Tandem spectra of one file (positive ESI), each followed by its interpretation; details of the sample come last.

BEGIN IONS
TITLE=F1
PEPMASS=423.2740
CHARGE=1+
405.264 100 C24H37O5+ (loss of H2O)
95.086 40 C7H11+
93.070 34 C7H9+
406.267 34
341.248 32 C23H33O2+ (loss of CH6O4)
353.248 27
371.258 26
145.102 23 C11H13+
81.070 22 C6H9+
147.117 20 C11H15+
END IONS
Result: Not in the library, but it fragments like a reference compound (CC(CCC(=O)O)C1CCC2C3C(=O)C(O)C4CC(O)CCC4(C)C3CCC12C) offset by +15.9949 = +O. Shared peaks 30, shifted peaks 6. Ion C24H39O6+, neutral C24H38O6. The formula is firmer than the structure. Eluted at 4.2 min.

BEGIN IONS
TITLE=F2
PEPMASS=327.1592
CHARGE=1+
299.165 100 C19H23O3+ (loss of CO)
281.154 62 C19H21O2+ (loss of CH2O2)
327.160 52 C20H23O4+ (precursor)
293.212 36
239.107 25 C16H15O2+ (loss of C4H8O2)
300.168 25
309.258 25
283.170 21 C19H23O2+ (loss of CO2)
298.132 19
81.070 17 C6H9+
END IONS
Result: Ion formula C20H23O4+; adduct and structure open. Eluted at 4.7 min.
Candidates for C20H22O4 [M+H]+, with the chance of each: triptonolide, CC(C)c1ccc2c(c1O)C(=O)CC1C3=C(CCC21C)C(=O)OC3, p=0.28; CC(C)c1cc2c(cc1O)C1(C)CCCC3(C)C(=O)OC(=C31)C2=O, p=0.11; CC(C)c1ccc2c(c1O)C(=O)CC1C3=C(CCC21C)COC3=O, p=0.07; Triptoquinonide, CC(C)C1=CC(=O)C2=C(CCC3C4=C(CCC23C)C(=O)OC4)C1=O, p=0.04; not listed, p=0.50

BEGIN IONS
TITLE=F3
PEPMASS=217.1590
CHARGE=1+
161.096 100 C11H13O+ (loss of C4H8)
217.159 34 C15H21O+ (precursor)
175.112 14 C12H15O+ (loss of C3H6)
162.100 12
176.973 6
147.081 6 C10H11O+ (loss of C5H10)
71.086 3
57.070 3
72.081 3
194.983 2
END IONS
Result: Ion formula C15H21O+; adduct and structure open. Eluted at 4.5 min.

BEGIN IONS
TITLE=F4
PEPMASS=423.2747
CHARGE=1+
353.248 100
371.259 88
387.253 43 C24H35O4+ (loss of 2 H2O)
95.086 25 C7H11+
335.237 25
369.243 22 C24H33O3+ (loss of 3 H2O)
351.232 20 C24H31O2+ (loss of H8O4)
388.257 18
389.270 16
157.101 15 C12H13+
END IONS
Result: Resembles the [M+H-2H2O]+ spectrum of 3alpha,6beta,7beta,12alpha-Tetrahydroxy-5beta-cholan-24-oic Acid (CC(CCC(=O)O)C1CCC2C3C(O)C(O)C4CC(O)CCC4(C)C3CC(O)C12C, m/z 389.2686); the precursor differs by +H2O2. (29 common, 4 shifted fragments) Ion formula C24H39O6+. The scaffold is a hypothesis. Eluted at 3.8 min.

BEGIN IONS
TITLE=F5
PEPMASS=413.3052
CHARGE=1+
413.306 100 C27H41O3+ (precursor)
395.295 99 C27H39O2+ (loss of H2O)
159.117 90 C12H15+
355.264 76 C24H35O2+ (loss of C3H6O)
109.101 63 C8H13+
133.102 63 C10H13+
161.133 58 C12H17+
81.070 58 C6H9+
95.086 57 C7H11+
107.086 56 C8H11+
END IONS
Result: Ion formula C27H41O3+; adduct and structure open. Class: Steroids and steroid derivatives. Eluted at 4.1 min.

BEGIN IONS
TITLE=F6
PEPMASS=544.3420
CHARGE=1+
184.074 100 C5H15NO4P+
104.107 71 C5H14NO+
86.097 20 C5H12N+
187.112 9 C13H15O+
125.000 7 C2H6O4P+
60.081 5 C3H10N+
544.342 5 C28H51NO7P+ (precursor)
185.077 5
105.111 5
95.086 3
END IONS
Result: [M+H]+ of LPC 20:4, C28H50NO7P (rule-based lipid annotation). Eluted at 5.0 min.

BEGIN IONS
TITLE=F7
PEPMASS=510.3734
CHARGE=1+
142.027 100 C2H9NO4P+
179.071 27
95.086 18 C7H11+
109.102 18 C8H13+
81.070 16 C6H9+
369.352 15 C27H45+ (loss of C2H8NO4P)
165.091 14
147.117 13 C11H15+
161.133 13 C12H17+
135.117 11 C10H15+
END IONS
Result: Level 3: C29H52NO4P | [M+H]+ | CC(C)CCCC(C)C1CCC2C3CC=C4CC(OP(=O)(O)OCCN)CCC4(C)C3CCC12C or isomer. Eluted at 4.6 min.

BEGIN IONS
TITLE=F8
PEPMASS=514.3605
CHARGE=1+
131.071 100 C6H11O3+
59.050 76 C3H7O+
103.076 13 C5H11O2+
126.022 10
117.091 8 C6H13O2+
132.074 7
337.253 5
480.278 5
462.268 5
189.113 4 C9H17O4+
END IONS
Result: C24H52NO10+; most likely C24H48O10 as [M+NH4]+. No structure assigned. Eluted at 3.9 min.
Candidates for C24H48O10 [M+NH4]+, with the chance of each: CC(O)COC(C)COC(C)COC(C)COC(C)COC(C)COC(C)COC(C)C(=O)O (in silico), p=0.16; CC(O)COC(C)COC(C)COC(C)C(=O)OC(C)COC(C)COC(C)COC(C)CO, p=0.08; CC(O)COC(C)COC(C)COC(C)COC(C)COC(C)COC(C)COCCC(=O)O, p=0.04; not listed, p=0.72

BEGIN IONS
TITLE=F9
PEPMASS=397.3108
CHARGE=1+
81.070 100 C6H9+
357.279 92 C24H37O2+ (loss of C3H4)
159.117 87 C12H15+
145.102 81 C11H13+
397.311 75 C27H41O2+ (precursor)
147.117 62 C11H15+
95.086 61 C7H11+
133.102 54 C10H13+
107.086 49 C8H11+
161.133 46 C12H17+
END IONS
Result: Ion formula C27H41O2+; adduct and structure open. Class: Steroids and steroid derivatives. Eluted at 4.5 min.
Candidates, with the chance of each: 3beta,7alpha-Dihydroxy-5-cholestenoate, CC(CCCC(C)C1CCC2C3C(O)C=C4CC(O)CCC4(C)C3CCC12C)C(=O)O as [M+H-2H2O]+, p=0.22; CC(CCCC(C)C1CCC2C3C=CC4=CC(O)CCC4(C)C3CCC12C)C(=O)O as [M+H-H2O]+, p=0.04; 3beta,4beta-dihydroxycholest-5-en-26-oate, CC(CCCC(C)C1CCC2C3CC=C4C(O)C(O)CCC4(C)C3CCC12C)C(=O)O as [M+H-2H2O]+, p=0.04; not listed, p=0.70

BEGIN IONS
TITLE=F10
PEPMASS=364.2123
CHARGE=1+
283.170 100 C19H23O2+ (loss of CH7NO3)
329.175 37 C20H25O4+ (loss of H2O + NH3)
237.164 29 C18H21+ (loss of C2H9NO5)
284.173 21
330.178 10
227.107 9
95.086 7 C7H11+
285.186 7 C19H25O2+ (loss of CH5NO3)
238.167 7
84.081 5
END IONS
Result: Ion formula C20H30NO5+; adduct and structure open. Class: Prenol lipids. Eluted at 4.0 min.

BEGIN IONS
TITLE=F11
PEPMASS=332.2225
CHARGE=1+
269.190 100 C19H25O+ (loss of CH5NO2)
315.196 66 C20H27O3+ (loss of NH3)
251.180 46 C19H23+ (loss of CH7NO3)
60.045 39
270.194 20
297.185 18 C20H25O2+ (loss of H2O + NH3)
149.096 18 C10H13O+ (loss of C10H17NO2)
299.164 16
107.086 14 C8H11+
195.118 13
END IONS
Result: Ion formula C20H30NO3+; adduct and structure open. Eluted at 3.9 min.

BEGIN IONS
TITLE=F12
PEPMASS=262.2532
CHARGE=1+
262.253 100 C18H32N+ (precursor)
178.160 17 C12H20N+ (loss of C6H12)
179.163 2
81.070 1 C6H9+ (loss of C12H23N)
95.086 1 C7H11+ (loss of C11H21N)
121.102 1
109.102 1
END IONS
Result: Ion formula C18H32N+; adduct and structure open. Eluted at 4.5 min.

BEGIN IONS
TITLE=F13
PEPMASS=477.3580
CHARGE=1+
165.091 100 C10H13O2+
81.070 24 C6H9+
95.086 21 C7H11+
109.102 19 C8H13+
149.097 19 C10H13O+
205.123 15 C13H17O2+
123.117 12 C9H15+
69.070 11 C5H9+
203.107 10 C13H15O2+
166.095 10
END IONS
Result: Ion formula C29H49O5+; adduct and structure open. Class: Prenol lipids. Eluted at 4.8 min.

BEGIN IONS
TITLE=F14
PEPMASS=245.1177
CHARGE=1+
151.076 100 C9H11O2+ (loss of C6H6O)
121.065 80 C8H9O+ (loss of C7H8O2)
107.049 41 C7H7O+ (loss of C8H10O2)
245.118 36 C15H17O3+ (precursor)
139.076 12 C8H11O2+ (loss of C7H6O)
152.079 11
93.070 9 C7H9+ (loss of C8H8O3)
122.069 8
86.097 6
137.060 6 C8H9O2+ (loss of C7H8O)
END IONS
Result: Ion formula C15H17O3+; adduct and structure open. Class: Stilbenes. Eluted at 3.9 min.

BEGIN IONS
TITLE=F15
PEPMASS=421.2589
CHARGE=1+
95.086 100 C7H11+
339.232 86 C23H31O2+ (loss of CH6O4)
357.243 55 C23H33O3+ (loss of CH2O2 + H2O)
126.022 48
81.070 40 C6H9+
387.254 35
109.101 34 C8H13+
340.236 30
121.102 30 C9H13+
93.070 29 C7H9+
END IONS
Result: Ion formula C24H37O6+; adduct and structure open. Class: Steroids and steroid derivatives. Eluted at 4.4 min.

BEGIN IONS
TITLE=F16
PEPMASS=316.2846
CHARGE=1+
60.045 100 C2H6NO+
280.264 29 C18H34NO+ (loss of 2 H2O)
67.055 11 C5H7+
253.195 7
281.267 7
250.253 6 C17H32N+ (loss of CH6O3)
95.086 6 C7H11+
299.201 5
271.206 5
180.102 5
END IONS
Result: C18H38NO3+; most likely C18H37NO3 as [M+H]+. No structure assigned. Eluted at 4.5 min.

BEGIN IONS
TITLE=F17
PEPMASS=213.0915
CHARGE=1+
135.045 100 C8H7O2+ (loss of C6H6)
213.092 87 C14H13O2+ (precursor)
107.049 39 C7H7O+ (loss of C7H6O)
91.054 11 C7H7+ (loss of C7H6O2)
136.048 9
167.086 8 C13H11+ (loss of CH2O2)
103.054 7 C8H7+ (loss of C6H6O2)
121.029 6 C7H5O2+ (loss of C7H8)
195.081 4 C14H11O+ (loss of H2O)
108.053 3
END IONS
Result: Ion formula C14H13O2+; adduct and structure open. Class: Stilbenes. Eluted at 4.0 min.

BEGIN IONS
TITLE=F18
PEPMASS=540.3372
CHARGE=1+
504.315 100
201.165 81 C15H21+
379.300 72 C27H39O+ (loss of C2H11NO5S)
126.022 56 C2H8NO3S+
95.086 50 C7H11+
109.102 47 C8H13+
135.117 46 C10H15+
81.070 45 C6H9+
159.117 42 C12H15+
147.117 42 C11H15+
END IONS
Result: Level 3: related to the [M+H-H2O]+ ion of (((7a,12b)-7,12-dihydroxy-24-oxocholan-24-yl)amino)ethanesulfonic acid, CC(CCC(=O)NCCS(=O)(=O)O)C1CCC2C3C(O)CC4CCCCC4(C)C3CC(O)C12C, with +C3H6O (+58.0419 Da). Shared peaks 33, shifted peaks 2. That gives C29H50NO6S+. The scaffold is a hypothesis. Eluted at 4.5 min.

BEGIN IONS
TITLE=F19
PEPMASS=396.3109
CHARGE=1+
85.029 100 C4H5O2+
357.279 41
396.311 40 C23H42NO4+ (precursor)
60.081 15 C3H10N+
339.269 12
81.070 11 C6H9+
95.086 9 C7H11+
135.117 8 C10H15+
69.070 7 C5H9+
195.139 7 C12H19O2+
END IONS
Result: Ion formula C23H42NO4+; adduct and structure open. Class: Fatty Acyls. Eluted at 5.0 min.

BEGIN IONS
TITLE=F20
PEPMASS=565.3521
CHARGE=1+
85.029 100 C4H5O2+
126.022 67 C2H8NO3S+
565.352 54 C27H53N2O8S+ (precursor)
440.337 30 C25H46NO5+ (loss of C2H7NO3S)
60.081 26 C3H10N+
144.102 19 C7H14NO2+
315.253 14 C18H35O4+
95.086 14 C7H11+
137.060 13 C8H9O2+
81.070 12 C6H9+
END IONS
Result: C27H53N2O8S+; most likely C27H52N2O8S as [M+H]+. No structure assigned. Class: Fatty Acyls. Eluted at 4.1 min.
Candidates for C27H52N2O8S [M+H]+, with the chance of each: C[N+](C)(C)CC(CC(=O)[O-])OC(=O)CCCCCCCCCCCCCCCCC(=O)NCCS(=O)(=O)O (in silico), p=0.22; not listed, p=0.78

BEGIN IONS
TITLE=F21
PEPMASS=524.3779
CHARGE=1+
184.074 100 C9H12O4+•
104.107 85 C5H14NO+
75.027 74 C3H7S+
165.091 54 C10H13O2+
86.097 31 C5H12N+
470.345 29 C30H48NOS+ (loss of 3 H2O)
92.053 23 C3H10NS+
132.102 18 C6H14NO2+
109.102 14 C8H13+
126.022 14 C2H8NO3S+
END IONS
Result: Ion C30H54NO4S+; neutral C30H53NO4S, RDBE 5; structure open. Eluted at 5.0 min.

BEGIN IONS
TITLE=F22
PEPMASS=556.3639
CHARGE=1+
182.082 100 C9H12NO3+
136.076 49 C8H10NO+
165.055 47 C9H9O3+
520.344 28 C33H46NO4+ (loss of 2 H2O)
339.269 27 C24H35O+
321.258 19 C24H33+
135.117 13 C10H15+
521.347 13
215.180 13 C16H23+
107.086 12 C8H11+
END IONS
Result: [M+H]+ of C33H49NO6: Tyr-DCA, CC(CCC(=O)NC(Cc1ccc(O)cc1)C(=O)O)C1CCC2C3CCC4CC(O)CCC4(C)C3CC(O)C12C, or an isomer much like it. Class: Steroids and steroid derivatives. Eluted at 4.7 min.
Candidates for C33H49NO6 [M+H]+, with the chance of each: Tyr-DCA, CC(CCC(=O)NC(Cc1ccc(O)cc1)C(=O)O)C1CCC2C3CCC4CC(O)CCC4(C)C3CC(O)C12C, p=0.44; Tyr-CDCA, CC(CCC(=O)NC(Cc1ccc(O)cc1)C(=O)O)C1CCC2C3C(O)CC4CC(O)CCC4(C)C3CCC12C, p=0.08; not listed, p=0.48

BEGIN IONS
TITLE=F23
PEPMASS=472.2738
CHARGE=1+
126.022 100 C2H8NO3S+
431.277 51
311.237 47 C22H31O+ (loss of C2H11NO5S)
329.248 33 C22H33O2+ (loss of C2H9NO4S)
436.252 30 C24H38NO4S+ (loss of 2 H2O)
95.086 23 C7H11+
159.117 22 C12H15+
121.102 21 C9H13+
454.263 21 C24H40NO5S+ (loss of H2O)
107.086 21 C8H11+
END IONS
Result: Ion formula C24H42NO6S+; adduct and structure open. Eluted at 3.9 min.

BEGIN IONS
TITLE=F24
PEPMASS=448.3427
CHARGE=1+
353.248 100 C24H33O2+ (loss of C3H13NO2)
413.305 84 C27H41O3+ (loss of H2O + NH3)
389.269 83 C24H37O4+ (loss of C3H9N)
371.258 65 C24H35O3+ (loss of C3H11NO)
415.321 60
335.237 59 C24H31O+ (loss of C3H15NO3)
95.086 54 C7H11+
395.295 49 C27H39O2+ (loss of 2 H2O + NH3)
159.117 44 C12H15+
81.070 40 C6H9+
END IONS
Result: Best ion formula, uncertain: C27H46NO4+. Eluted at 4.2 min.

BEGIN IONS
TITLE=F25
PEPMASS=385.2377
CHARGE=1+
385.238 100 C24H33O4+ (precursor)
367.227 23 C24H31O3+ (loss of H2O)
369.243 19
173.097 16 C12H13O+
216.115 9 C14H16O2+•
107.086 9 C8H11+
95.086 9 C7H11+
368.231 8
367.299 8
81.070 7 C6H9+
END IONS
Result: Ion formula C24H33O4+; adduct and structure open. Eluted at 4.2 min.

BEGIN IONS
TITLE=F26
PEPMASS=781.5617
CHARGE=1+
309.258 100 C23H33+
373.274 88 C24H37O3+
355.264 77 C24H35O2+
145.102 34 C11H13+
391.285 25 C24H39O4+
337.253 24 C24H33O+
310.261 22
374.278 20
356.267 20
149.133 14 C11H17+
END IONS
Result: Ion formula C48H77O8+; adduct and structure open. Class: Steroids and steroid derivatives. Eluted at 4.7 min.

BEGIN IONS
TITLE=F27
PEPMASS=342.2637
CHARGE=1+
85.029 100 C4H5O2+
342.264 37 C19H36NO4+ (precursor)
219.138 16
283.191 12 C16H27O4+ (loss of C3H9N)
95.086 9 C7H11+
60.081 8 C3H10N+
202.085 6
181.159 6 C12H21O+ (loss of C7H15NO3)
81.070 6 C6H9+
83.086 6 C6H11+
END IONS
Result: Lipid: CAR 12:1 (C19H35NO4, [M+H]+). Double-bond position and branching are not determined. Eluted at 4.4 min.

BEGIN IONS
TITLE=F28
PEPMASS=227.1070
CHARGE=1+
227.107 100 C15H15O2+ (precursor)
117.070 38 C9H9+ (loss of C6H6O2)
149.060 31 C9H9O2+ (loss of C6H6)
91.054 22 C7H7+ (loss of C8H8O2)
121.065 19 C8H9O+ (loss of C7H6O)
167.086 10 C13H11+ (loss of C2H4O2)
143.086 9 C11H11+ (loss of C4H4O2)
135.045 8 C8H7O2+ (loss of C7H8)
129.070 8 C10H9+ (loss of C5H6O2)
123.044 7 C7H7O2+ (loss of C8H8)
END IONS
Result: Ion formula C15H15O2+; adduct and structure open. Class: Stilbenes. Eluted at 4.8 min.

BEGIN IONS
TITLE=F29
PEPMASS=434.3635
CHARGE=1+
399.327 100 C27H43O2+ (loss of H2O + NH3)
400.330 31
95.086 29 C7H11+
175.149 26 C13H19+
81.070 25 C6H9+
161.133 22 C12H17+
135.117 22 C10H15+
243.211 21 C18H27+ (loss of C9H21NO3)
215.180 21 C16H23+
189.165 21 C14H21+
END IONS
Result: Ion formula C27H48NO3+; adduct and structure open. Class: Steroids and steroid derivatives. Eluted at 4.9 min.
Candidates for C27H44O3 [M+NH4]+, with the chance of each: 3-hydroxy-5-cholestenoic acid, CC(CCCC(C)C1CCC2C3CC=C4CC(O)CCC4(C)C3CCC12C)C(=O)O, p=0.30; not listed, p=0.70

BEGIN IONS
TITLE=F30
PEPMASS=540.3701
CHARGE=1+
166.087 100 C9H12NO2+ (piece *NC(Cc1ccccc1)C(=O)O)
120.081 69 C8H10N+ phenylalanine immonium
182.082 56 C9H12NO3+
126.022 42
136.076 30 C8H10NO+
504.348 29 C33H46NO3+ (loss of 2 H2O)
165.055 25 C9H9O3+
339.269 23 C24H35O+
81.070 18 C6H9+
95.086 17 C7H11+
END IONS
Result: Phenylalanine conjugated chenodeoxycholic acid, C33H49NO5, [M+H]+, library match (level 2). SMILES CC(CCC(=O)NC(Cc1ccccc1)C(=O)O)C1CCC2C3C(O)CC4CC(O)CCC4(C)C3CCC12C Stereochemistry is not determined. (Lipids and lipid-like molecules / Steroids and steroid derivatives). Eluted at 5.1 min.

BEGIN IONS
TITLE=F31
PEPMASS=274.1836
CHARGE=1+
137.133 100 C10H17+ (loss of C4H11NO2S)
161.133 53 C12H17+ (loss of C2H11NO2S)
95.086 46 C7H11+ (loss of C7H17NO2S)
81.070 45 C6H9+ (loss of C8H19NO2S)
179.144 44 C12H19O+ (loss of C2H9NOS)
135.117 18 C10H15+ (loss of C4H13NO2S)
119.086 17 C9H11+ (loss of C5H17NO2S)
257.157 15 C14H25O2S+ (loss of NH3)
133.102 13 C10H13+ (loss of C4H15NO2S)
138.136 12
END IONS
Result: Best ion formula, uncertain: C14H28NO2S+. Eluted at 3.9 min.

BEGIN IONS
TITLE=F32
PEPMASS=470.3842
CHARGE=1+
399.326 100 C27H43O2+ (loss of H9NO3)
417.337 92 C27H45O3+ (loss of 2 H2O + NH3)
381.316 53 C27H41O+ (loss of H11NO4)
400.330 32
418.340 30
109.101 26 C8H13+
429.262 25
145.102 24 C11H13+
159.117 23 C12H15+
107.086 19 C8H11+
END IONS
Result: C27H52NO5+; most likely C27H48O5 as [M+NH4]+. No structure assigned. Class: Steroids and steroid derivatives. Eluted at 4.3 min.
Candidates for C27H48O5 [M+NH4]+, with the chance of each: 5beta-Bufol, CC(CCCC(C)(O)CO)C1CCC2C3C(O)CC4CC(O)CCC4(C)C3CC(O)C12C, p=0.14; 5b-Cholestane-3a,7a,12a,24,25-pentol, CC(CCC(O)C(C)(C)O)C1CCC2C3C(O)CC4CC(O)CCC4(C)C3CC(O)C12C, p=0.08; 5b-Cholestane-3a,7a,12a,23R,25-pentol, CC(CC(O)CC(C)(C)O)C1CCC2C3C(O)CC4CC(O)CCC4(C)C3CC(O)C12C, p=0.05; 5beta-cholestane-3alpha,7alpha,12alpha,24,26-pentol, CC(CO)C(O)CCC(C)C1CCC2C3C(O)CC4CC(O)CCC4(C)C3CC(O)C12C, p=0.04; not listed, p=0.69

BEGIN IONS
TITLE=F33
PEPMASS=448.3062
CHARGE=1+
353.248 100 C24H33O2+ (loss of C2H9NO3)
335.237 60 C24H31O+ (loss of C2H11NO4)
371.258 56 C24H35O3+ (loss of C2H7NO2)
97.065 47 C6H9O+
413.305 37
177.128 33 C12H17O+
389.269 32 C24H37O4+ (loss of C2H5NO)
159.117 32 C12H15+
354.251 30
95.086 27 C7H11+
END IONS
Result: C26H42NO5+; most likely C26H38O5 as [M+NH4]+. No structure assigned. Class: Steroids and steroid derivatives. Eluted at 4.1 min.

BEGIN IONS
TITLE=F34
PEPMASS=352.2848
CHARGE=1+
299.237 100 C21H31O+ (loss of 2 H2O + NH3)
317.248 70 C21H33O2+ (loss of H2O + NH3)
281.227 39 C21H29+ (loss of H9NO3)
352.285 26 C21H38NO3+ (precursor)
300.241 25
151.112 19
85.065 18
318.251 18
147.117 14 C11H15+
159.117 13 C12H15+ (loss of C9H23NO3)
END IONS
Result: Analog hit: ChenoDeoxyCholic acid | CC(CCC(=O)O)C1CCC2C3C(O)CC4CC(O)CCC4(C)C3CCC12C | [M+NH4]+ | delta -58.0419 | -C3H6O. (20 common, 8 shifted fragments) Likely C21H34O3, observed as [M+NH4]+. The formula is firmer than the structure. Eluted at 4.6 min.

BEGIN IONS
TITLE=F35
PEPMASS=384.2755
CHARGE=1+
331.227 100 C21H31O3+ (loss of 2 H2O + NH3)
313.217 47 C21H29O2+ (loss of H9NO3)
291.196 26 C18H27O3+ (loss of C3H11NO2)
384.275 26 C21H38NO5+ (precursor)
332.231 26
257.191 25 C18H25O+ (loss of C3H13NO4)
107.086 25 C8H11+
149.133 23 C11H17+
135.117 22 C10H15+
273.186 21 C18H25O2+ (loss of C3H13NO3)
END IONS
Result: C21H38NO5+; most likely C21H34O5 as [M+NH4]+. No structure assigned. Eluted at 3.8 min.

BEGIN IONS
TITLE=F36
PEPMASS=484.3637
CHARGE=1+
413.305 100 C27H41O3+ (loss of H9NO3)
431.316 87 C27H43O4+ (loss of 2 H2O + NH3)
432.320 32
414.309 31
159.117 19 C12H15+
145.102 15 C11H13+
161.133 15 C12H17+
147.117 15 C11H15+
95.086 14 C7H11+
395.295 13 C27H39O2+ (loss of H11NO4)
END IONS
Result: C27H50NO6+; most likely C27H46O6 as [M+NH4]+. No structure assigned. Class: Steroids and steroid derivatives. Eluted at 4.3 min.
Candidates for C27H46O6 [M+NH4]+, with the chance of each: CC(CCC(O)C(C)C(=O)O)C1CCC2C3C(O)CC4CC(O)CCC4(C)C3CC(O)C12C, p=0.13; CC(CCCC(C)(O)C(=O)O)C1CCC2C3C(O)CC4CC(O)CCC4(C)C3CC(O)C12C, p=0.11; CC(CCC(O)C(C)C(=O)O)C1C(O)CC2C3C(O)CC4CC(O)CCC4(C)C3CCC21C, p=0.03; not listed, p=0.73

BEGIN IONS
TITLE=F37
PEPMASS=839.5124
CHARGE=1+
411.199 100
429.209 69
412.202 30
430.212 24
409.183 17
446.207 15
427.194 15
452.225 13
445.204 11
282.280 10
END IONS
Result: No confident match or formula. Eluted at 5.0 min.

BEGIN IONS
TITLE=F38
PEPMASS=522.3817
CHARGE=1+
132.102 100 C6H14NO2+
86.097 91 C5H12N+
337.253 15
468.348 12 C30H46NO3+ (loss of 3 H2O)
159.117 12 C12H15+
161.133 10 C12H17+
486.358 9 C30H48NO4+ (loss of 2 H2O)
126.022 9
319.243 8
147.117 8 C11H15+
END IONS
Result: C30H52NO6+; most likely C30H51NO6 as [M+H]+. No structure assigned. Class: Steroids and steroid derivatives. Eluted at 4.1 min.
Candidates for C30H51NO6 [M+H]+, with the chance of each: CC(C)CC(NC(=O)CCC(C)C1CCC2C3C(O)C(O)C4CC(O)CCC4(C)C3CCC12C)C(=O)O (in silico), p=0.20; Ile/Leu-gMCA, CCC(C)C(NC(=O)CCC(C)C1CCC2C3C(O)C(O)C4CC(O)CCC4(C)C3CCC12C)C(=O)O (in silico), p=0.03; not listed, p=0.77

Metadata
Species: Mus musculus
Mass spectrometer: Q-Exactive
Preparation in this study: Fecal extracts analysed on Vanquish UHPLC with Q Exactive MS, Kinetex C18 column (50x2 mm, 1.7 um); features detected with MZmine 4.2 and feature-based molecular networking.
Material: feces
Genotype: Apoe knockout
Project: ApoEKO IHC mousegut
